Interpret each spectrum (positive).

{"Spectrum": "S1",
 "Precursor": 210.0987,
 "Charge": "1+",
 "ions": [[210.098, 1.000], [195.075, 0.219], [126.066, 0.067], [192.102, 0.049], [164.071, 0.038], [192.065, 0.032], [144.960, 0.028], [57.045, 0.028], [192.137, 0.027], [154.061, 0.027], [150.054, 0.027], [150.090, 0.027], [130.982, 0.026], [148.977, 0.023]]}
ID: Ion C8H12N5O2+, likely [M+H]+ of C8H11N5O2; structure open. It comes off at 63 s.
Chance of each structure for C8H11N5O2 [M+H]+: 0.08 8-hydroxy-6-imino-1,3,9-trimethylpurin-2-one, Cn1c(=N)c2nc(O)n(C)c2n(C)c1=O; 0.06 2-amino-6-methoxy-7,9-dimethylpurin-8-one, COc1nc(N)nc2c1n(C)c(=O)n2C; 0.04 8-Aminocaffeine, Cn1c(=O)c2c(nc(N)n2C)n(C)c1=O; 0.03 Cn1c(=O)c2c(nc(O)n2C)n(C)c1=N (in silico); 0.79 none of these

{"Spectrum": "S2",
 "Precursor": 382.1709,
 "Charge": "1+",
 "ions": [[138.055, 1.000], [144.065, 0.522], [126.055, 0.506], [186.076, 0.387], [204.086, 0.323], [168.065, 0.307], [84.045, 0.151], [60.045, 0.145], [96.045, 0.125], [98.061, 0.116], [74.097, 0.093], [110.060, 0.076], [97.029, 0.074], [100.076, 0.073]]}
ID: Peaks explained: 204.086 C8H14NO5+, 186.076 C8H12NO4+, 168.065 C8H10NO3+, 144.065 C6H10NO3+, 138.055 C7H8NO2+, 126.055 C6H8NO2+. Ion C15H28NO10+, likely [M+H]+ of C15H27NO10; structure open. Class: Organooxygen compounds. It comes off at 58 s.

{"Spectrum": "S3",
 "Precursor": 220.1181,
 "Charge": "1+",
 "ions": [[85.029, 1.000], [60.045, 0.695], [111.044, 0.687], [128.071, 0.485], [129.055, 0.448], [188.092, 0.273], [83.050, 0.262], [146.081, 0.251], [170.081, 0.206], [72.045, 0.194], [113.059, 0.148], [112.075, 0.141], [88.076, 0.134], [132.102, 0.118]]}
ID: Peaks explained: 111.044 C6H7O2+, 85.029 C4H5O2+, 60.045 C2H6NO+. Ion C9H18NO5+, likely [M+H]+ of C9H17NO5; structure open. Class: Organooxygen compounds. It comes off at 55 s.

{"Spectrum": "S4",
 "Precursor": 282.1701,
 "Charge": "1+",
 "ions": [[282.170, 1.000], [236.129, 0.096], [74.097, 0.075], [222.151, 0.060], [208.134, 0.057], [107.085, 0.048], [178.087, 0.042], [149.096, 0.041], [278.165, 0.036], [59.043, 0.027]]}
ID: Fragments: 236.129 C13H18NO3+, 208.134 C12H18NO2+, 107.085 C8H11+, 74.097 C4H12N+. Ion formula C15H24NO4+; adduct and structure open. It comes off at 42 s.

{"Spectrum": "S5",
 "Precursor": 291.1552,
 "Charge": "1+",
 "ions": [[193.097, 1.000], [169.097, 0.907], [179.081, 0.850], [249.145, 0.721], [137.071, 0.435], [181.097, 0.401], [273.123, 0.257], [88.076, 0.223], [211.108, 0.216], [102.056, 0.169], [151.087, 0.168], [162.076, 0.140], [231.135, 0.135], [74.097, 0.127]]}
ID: Ion C12H23N2O6+, likely [M+H]+ of C12H22N2O6; structure open. It comes off at 60 s.

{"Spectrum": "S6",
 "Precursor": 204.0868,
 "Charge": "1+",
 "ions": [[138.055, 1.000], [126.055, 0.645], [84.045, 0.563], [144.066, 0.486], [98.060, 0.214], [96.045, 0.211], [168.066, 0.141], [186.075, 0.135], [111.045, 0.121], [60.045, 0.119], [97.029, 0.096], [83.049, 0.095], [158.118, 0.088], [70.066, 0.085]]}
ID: Main product ions: 144.066 C6H10NO3+, 138.055 C7H8NO2+, 126.055 C6H8NO2+, 84.045 C4H6NO+. Ion formula C8H14NO5+; adduct and structure open. Class: Organooxygen compounds. It comes off at 59 s.

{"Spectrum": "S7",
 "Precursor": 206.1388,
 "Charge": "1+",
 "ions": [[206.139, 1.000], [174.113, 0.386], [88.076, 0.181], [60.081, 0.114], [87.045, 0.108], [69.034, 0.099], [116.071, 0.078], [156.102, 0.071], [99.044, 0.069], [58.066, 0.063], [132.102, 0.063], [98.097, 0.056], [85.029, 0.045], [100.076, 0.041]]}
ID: Main product ions: 174.113 C8H16NO3+, 116.071 C5H10NO2+, 88.076 C4H10NO+, 87.045 C4H7O2+, 69.034 C4H5O+, 60.081 C3H10N+. Ion formula C9H20NO4+; adduct and structure open. Class: Organooxygen compounds. It comes off at 37 s.

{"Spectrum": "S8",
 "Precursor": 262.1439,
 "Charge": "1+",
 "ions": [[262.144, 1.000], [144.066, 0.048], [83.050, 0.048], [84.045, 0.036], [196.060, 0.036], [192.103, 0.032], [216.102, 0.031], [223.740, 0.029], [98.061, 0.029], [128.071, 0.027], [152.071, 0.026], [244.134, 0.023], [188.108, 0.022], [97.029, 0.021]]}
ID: Assigned ions: 192.103 C11H14NO2+, 144.066 C6H10NO3+, 84.045 C4H6NO+, 83.050 C5H7O+. Ion formula C15H20NO3+; adduct and structure open. It comes off at 62 s.

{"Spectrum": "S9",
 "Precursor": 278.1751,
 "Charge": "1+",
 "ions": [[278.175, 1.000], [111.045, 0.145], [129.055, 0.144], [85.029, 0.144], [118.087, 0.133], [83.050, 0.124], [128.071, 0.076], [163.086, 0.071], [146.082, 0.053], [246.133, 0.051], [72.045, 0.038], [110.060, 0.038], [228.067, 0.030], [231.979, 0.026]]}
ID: Fragment formulas: 129.055 C6H9O3+, 128.071 C6H10NO2+, 118.087 C5H12NO2+, 111.045 C6H7O2+, 85.029 C4H5O2+, 83.050 C5H7O+. Ion formula C16H24NO3+; adduct and structure open. It comes off at 74 s.

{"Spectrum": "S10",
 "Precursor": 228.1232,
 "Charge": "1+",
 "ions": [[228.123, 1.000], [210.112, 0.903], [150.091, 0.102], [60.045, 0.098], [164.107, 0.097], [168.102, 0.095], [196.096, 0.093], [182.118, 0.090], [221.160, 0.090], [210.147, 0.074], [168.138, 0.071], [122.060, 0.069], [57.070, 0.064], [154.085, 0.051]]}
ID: Ion formula C11H18NO4+; adduct and structure open. It comes off at 59 s.

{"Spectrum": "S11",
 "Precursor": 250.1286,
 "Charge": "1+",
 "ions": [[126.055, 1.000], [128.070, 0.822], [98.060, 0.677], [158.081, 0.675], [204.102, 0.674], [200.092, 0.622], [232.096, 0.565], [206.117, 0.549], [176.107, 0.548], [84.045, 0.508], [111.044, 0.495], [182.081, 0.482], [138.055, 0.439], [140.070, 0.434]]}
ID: Fragments: 200.092 C9H14NO4+, 158.081 C7H12NO3+, 128.070 C6H10NO2+, 126.055 C6H8NO2+, 98.060 C5H8NO+, 84.045 C4H6NO+. Ion C10H20NO6+, likely [M+H]+ of C10H19NO6; structure open. Class: Organooxygen compounds. It comes off at 59 s.

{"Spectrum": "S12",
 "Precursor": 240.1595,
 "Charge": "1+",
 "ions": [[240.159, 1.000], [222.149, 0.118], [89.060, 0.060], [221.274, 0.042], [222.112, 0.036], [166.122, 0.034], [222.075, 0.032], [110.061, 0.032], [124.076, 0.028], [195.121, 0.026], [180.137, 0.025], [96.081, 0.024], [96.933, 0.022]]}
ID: Fragment formulas: 222.149 C13H20NO2+, 110.061 C6H8NO+. Ion formula C13H22NO3+; adduct and structure open. It comes off at 57 s.

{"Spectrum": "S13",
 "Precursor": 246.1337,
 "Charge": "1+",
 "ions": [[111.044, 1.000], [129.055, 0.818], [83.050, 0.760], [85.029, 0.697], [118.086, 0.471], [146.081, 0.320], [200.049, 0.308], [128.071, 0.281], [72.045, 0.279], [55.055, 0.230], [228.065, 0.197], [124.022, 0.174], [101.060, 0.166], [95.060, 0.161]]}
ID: Ion formula C11H20NO5+; adduct and structure open. It comes off at 74 s.

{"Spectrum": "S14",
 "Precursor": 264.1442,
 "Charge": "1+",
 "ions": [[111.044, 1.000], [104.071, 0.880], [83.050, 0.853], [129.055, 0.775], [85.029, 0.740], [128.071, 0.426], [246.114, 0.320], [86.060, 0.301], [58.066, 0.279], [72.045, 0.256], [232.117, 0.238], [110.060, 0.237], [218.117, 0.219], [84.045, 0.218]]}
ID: Main product ions: 129.055 C6H9O3+, 128.071 C6H10NO2+, 111.044 C6H7O2+, 104.071 C4H10NO2+, 85.029 C4H5O2+, 83.050 C5H7O+. Ion formula C11H22NO6+; adduct and structure open. It comes off at 58 s.

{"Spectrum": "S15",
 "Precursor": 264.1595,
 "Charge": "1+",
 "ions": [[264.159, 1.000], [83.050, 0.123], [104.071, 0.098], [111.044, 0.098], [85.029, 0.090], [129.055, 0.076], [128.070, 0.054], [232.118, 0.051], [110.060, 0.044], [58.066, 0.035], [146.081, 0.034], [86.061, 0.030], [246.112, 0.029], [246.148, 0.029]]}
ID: Ion formula C15H22NO3+; adduct and structure open. It comes off at 57 s.

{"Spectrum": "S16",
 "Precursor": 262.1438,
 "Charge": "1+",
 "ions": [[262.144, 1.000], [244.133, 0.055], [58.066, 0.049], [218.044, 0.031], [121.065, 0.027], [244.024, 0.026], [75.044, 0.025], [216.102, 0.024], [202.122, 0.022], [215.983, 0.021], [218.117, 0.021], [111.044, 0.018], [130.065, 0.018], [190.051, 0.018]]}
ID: Ion formula C15H20NO3+; adduct and structure open. It comes off at 87 s.
Chance of each structure for C15H19NO3 [M+H]+: 0.14 CCN(CCO)Cc1cc(=O)oc2ccc(C)cc12; 0.12 Cc1cc(C)c2oc(=O)cc(CN(C)CCO)c2c1; 0.05 Cc1cc2oc(=O)cc(CN(C)CCO)c2cc1C; 0.69 none of these

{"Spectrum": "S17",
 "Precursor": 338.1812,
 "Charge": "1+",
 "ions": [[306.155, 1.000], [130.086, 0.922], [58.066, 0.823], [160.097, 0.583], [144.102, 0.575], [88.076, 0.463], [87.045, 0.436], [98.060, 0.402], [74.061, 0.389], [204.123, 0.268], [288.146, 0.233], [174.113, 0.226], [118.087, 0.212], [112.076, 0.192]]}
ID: Assigned ions: 306.155 C13H24NO7+, 130.086 C6H12NO2+. Ion C14H28NO8+, likely [M+H]+ of C14H27NO8; structure open. It comes off at 39 s.

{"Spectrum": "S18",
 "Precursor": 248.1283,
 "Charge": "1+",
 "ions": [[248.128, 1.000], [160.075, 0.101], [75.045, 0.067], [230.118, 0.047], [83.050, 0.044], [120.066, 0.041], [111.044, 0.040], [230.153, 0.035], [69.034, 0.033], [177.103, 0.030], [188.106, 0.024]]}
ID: Peaks explained: 160.075 C10H10NO+, 75.045 C3H7O2+. Ion formula C14H18NO3+; adduct and structure open. It comes off at 63 s.
Chance of each structure for C14H17NO3 [M+H]+: 0.26 4-[2-[[5-(hydroxymethyl)furan-2-yl]methylamino]ethyl]phenol, OCc1ccc(CNCCc2ccc(O)cc2)o1; 0.05 6-(2,3-dihydroindol-1-yl)-6-oxohexanoic acid, O=C(O)CCCCC(=O)N1CCc2ccccc21; 0.69 none of these

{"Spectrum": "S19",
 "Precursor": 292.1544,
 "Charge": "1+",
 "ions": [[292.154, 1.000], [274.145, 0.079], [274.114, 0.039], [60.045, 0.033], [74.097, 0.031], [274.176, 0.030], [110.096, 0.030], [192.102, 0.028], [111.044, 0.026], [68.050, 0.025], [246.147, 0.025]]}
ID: Ion formula C16H22NO4+; adduct and structure open. It comes off at 76 s.

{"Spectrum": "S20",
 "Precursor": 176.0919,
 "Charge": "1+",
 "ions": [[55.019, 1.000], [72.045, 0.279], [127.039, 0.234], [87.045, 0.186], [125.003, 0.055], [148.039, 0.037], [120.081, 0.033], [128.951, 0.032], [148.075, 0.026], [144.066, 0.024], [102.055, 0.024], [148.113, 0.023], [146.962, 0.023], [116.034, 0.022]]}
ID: Ion formula C7H14NO4+; adduct and structure open. It comes off at 85 s.

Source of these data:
Source given for the study: environmental samples
Mass spectrometer: Q Exactive HF
Study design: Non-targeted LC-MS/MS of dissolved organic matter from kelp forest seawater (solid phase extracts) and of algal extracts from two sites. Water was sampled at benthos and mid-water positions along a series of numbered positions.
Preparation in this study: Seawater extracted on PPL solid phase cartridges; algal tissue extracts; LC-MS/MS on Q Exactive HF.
Sample: material: seawater dissolved organic matter; water position: Benthos; extract: PPL solid phase extraction; setting: kelp forest site 2
Study: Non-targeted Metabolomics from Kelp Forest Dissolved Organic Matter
